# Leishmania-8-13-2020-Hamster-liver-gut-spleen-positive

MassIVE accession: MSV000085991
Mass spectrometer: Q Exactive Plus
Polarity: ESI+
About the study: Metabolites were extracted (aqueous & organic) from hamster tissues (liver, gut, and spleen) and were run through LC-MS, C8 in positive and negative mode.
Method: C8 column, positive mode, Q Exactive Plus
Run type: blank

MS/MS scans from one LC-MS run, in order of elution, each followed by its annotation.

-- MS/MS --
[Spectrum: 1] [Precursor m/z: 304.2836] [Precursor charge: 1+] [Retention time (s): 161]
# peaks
56.0502(0.148) "C3H6N+"
57.0706(0.198) "C4H9+"
58.0658(0.091) "C3H8N+"
60.0450(0.026) "C2H6NO+"
71.0861(0.144) "C5H11+"
74.0606(0.140) "C3H8NO+"
85.1016(0.065) "C6H13+"
86.0604(0.027) "C4H8NO+"
88.0761(0.079) "C4H10NO+"
113.0598(0.034) "C6H9O2+"
118.0863(0.055) "C5H12NO2+"
122.0813(0.269) "C4H12NO3+"
256.2635(0.036) "C16H34NO+ (loss of CH4O2)"
304.2841(1.000) "C17H38NO3+ (precursor)"
Annotation: Composition C17H38NO3+; not identified further. Confidence 0.97.

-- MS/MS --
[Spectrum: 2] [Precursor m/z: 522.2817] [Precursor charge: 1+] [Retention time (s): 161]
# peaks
55.0550(0.139) "C4H7+"
60.0451(0.121) "C2H6NO+"
67.0548(0.315) "C5H7+"
69.0705(0.151) "C5H9+"
81.0704(0.319) "C6H9+"
88.0397(0.675) "C3H6NO2+"
93.0703(0.086) "C7H9+"
95.0859(0.257) "C7H11+"
98.9845(0.314) "H4O4P+"
106.0501(0.295) "C3H8NO3+"
109.1014(0.110) "C8H13+"
155.0102(0.180) "C3H8O5P+"
263.2364(0.185) "C18H31O+"
337.2730(1.000) "C21H37O3+"
Annotation: Ion C24H45NO9P+, likely [M+H]+ of C24H44NO9P; structure open. Likely class: Glycerophospholipids. Confidence 0.98.

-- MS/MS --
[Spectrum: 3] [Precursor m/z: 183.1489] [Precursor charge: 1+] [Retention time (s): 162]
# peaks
55.0550(0.066) "C4H7+"
57.0706(0.411) "C4H9+"
72.0814(1.000) "C4H10N+"
72.9377(0.097)
83.0497(0.115) "C5H7O+"
95.0496(0.048) "C6H7O+ (loss of C4H12N2)"
100.0760(0.929) "C5H10NO+ (loss of C5H9N)"
113.9638(0.324)
118.9676(0.050)
131.9741(0.090)
141.9586(0.064)
154.9903(0.056)
156.1387(0.073) "C9H18NO+ (loss of HCN)"
159.9690(0.066)
Annotation: Composition C10H19N2O+; not identified further. Confidence 1.00.

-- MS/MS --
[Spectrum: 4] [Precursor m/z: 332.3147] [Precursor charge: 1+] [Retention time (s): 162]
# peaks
57.0706(0.065) "C4H9+"
70.0657(0.123) "C4H8N+"
71.0862(0.039) "C5H11+"
72.0813(0.036) "C4H10N+"
86.0969(0.088) "C5H12N+"
88.0761(0.212) "C4H10NO+"
102.0917(0.098) "C5H12NO+"
110.0716(0.037)
118.0862(0.032) "C5H12NO2+"
120.0808(0.024)
173.1286(0.022)
270.2786(0.338) "C17H36NO+ (loss of C2H6O2)"
314.3042(0.043)
332.3154(1.000) "C19H42NO3+ (precursor)"
Annotation: Composition C19H42NO3+; not identified further. Likely class: Organonitrogen compounds. Confidence 0.99.

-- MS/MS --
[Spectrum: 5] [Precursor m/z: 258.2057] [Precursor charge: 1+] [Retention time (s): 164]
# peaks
55.0550(0.122) "C4H7+"
57.0706(0.112) "C4H9+"
58.0658(0.101) "C3H8N+"
69.0705(0.092) "C5H9+"
81.0704(0.147) "C6H9+"
83.0860(0.158) "C6H11+"
93.0701(0.084) "C7H9+"
95.0860(0.125) "C7H11+"
97.1016(0.105) "C7H13+"
107.0859(0.108) "C8H11+"
163.1481(0.142) "C12H19+ (loss of C2H9NO3)"
180.1746(0.144) "C12H22N+ (loss of C2H6O3)"
181.1586(0.091) "C12H21O+ (loss of C2H7NO2)"
226.1800(1.000) "C13H24NO2+ (loss of CH4O)"
Annotation: Ion C14H28NO3+, likely [M+H]+ of C14H27NO3; structure open. Confidence 0.95.
Ranked candidates for C14H27NO3 [M+H]+: COC(=O)CCCCCCCCCCCC(N)=O (in silico) 0.09; 14-amino-14-oxotetradecanoic acid, NC(=O)CCCCCCCCCCCCC(=O)O (in silico) 0.03; something else 0.88

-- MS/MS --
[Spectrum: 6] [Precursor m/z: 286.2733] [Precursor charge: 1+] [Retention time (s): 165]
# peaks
57.0706(0.093) "C4H9+"
58.0659(0.061) "C3H8N+"
70.0658(0.061) "C4H8N+"
71.0861(0.045) "C5H11+"
72.0813(0.037)
85.1017(0.035)
86.0605(0.270) "C4H8NO+"
86.0969(0.068) "C5H12N+"
100.0760(0.215) "C5H10NO+"
110.0713(0.021)
118.0862(0.030)
156.0115(0.029)
268.2631(1.000) "C17H34NO+ (loss of H2O)"
286.2737(0.613) "C17H36NO2+ (precursor)"
Annotation: Ion C17H36NO2+, likely [M+H]+ of C17H35NO2; structure open. Confidence 0.90.

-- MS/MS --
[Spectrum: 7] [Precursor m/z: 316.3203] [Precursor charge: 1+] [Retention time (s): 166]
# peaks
57.0706(0.162) "C4H9+"
60.0451(0.006)
70.0657(0.121)
71.0861(0.097) "C5H11+"
85.1016(0.048) "C6H13+"
86.0968(0.028)
88.0761(0.191)
102.0919(0.006)
106.0865(0.282)
110.0715(0.019)
316.3204(1.000) "C19H42NO2+ (precursor)"
Annotation: Composition C19H42NO2+; not identified further. Confidence 1.00.

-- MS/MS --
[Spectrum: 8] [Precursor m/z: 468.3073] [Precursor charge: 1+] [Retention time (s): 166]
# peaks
56.0502(1.000) "C3H6N+"
58.0658(0.149) "C3H8N+"
70.0658(0.151) "C4H8N+"
74.0606(0.467) "C3H8NO+"
86.0969(0.275) "C5H12N+"
104.1073(0.286) "C5H14NO+"
120.0810(0.121) "C8H10N+"
154.0267(0.153) "C3H9NO4P+"
184.0733(0.462) "C5H15NO4P+"
210.0526(0.440) "C6H13NO5P+"
228.0631(0.578) "C6H15NO6P+"
296.2943(0.817) "C19H38NO+"
450.2971(0.158) "C22H45NO6P+ (loss of H2O)"
468.3097(0.238) "C22H47NO7P+ (precursor)"
Annotation: lysophosphatidylcholine; LPC 14:0; C22H46NO7P; [M+H]+.
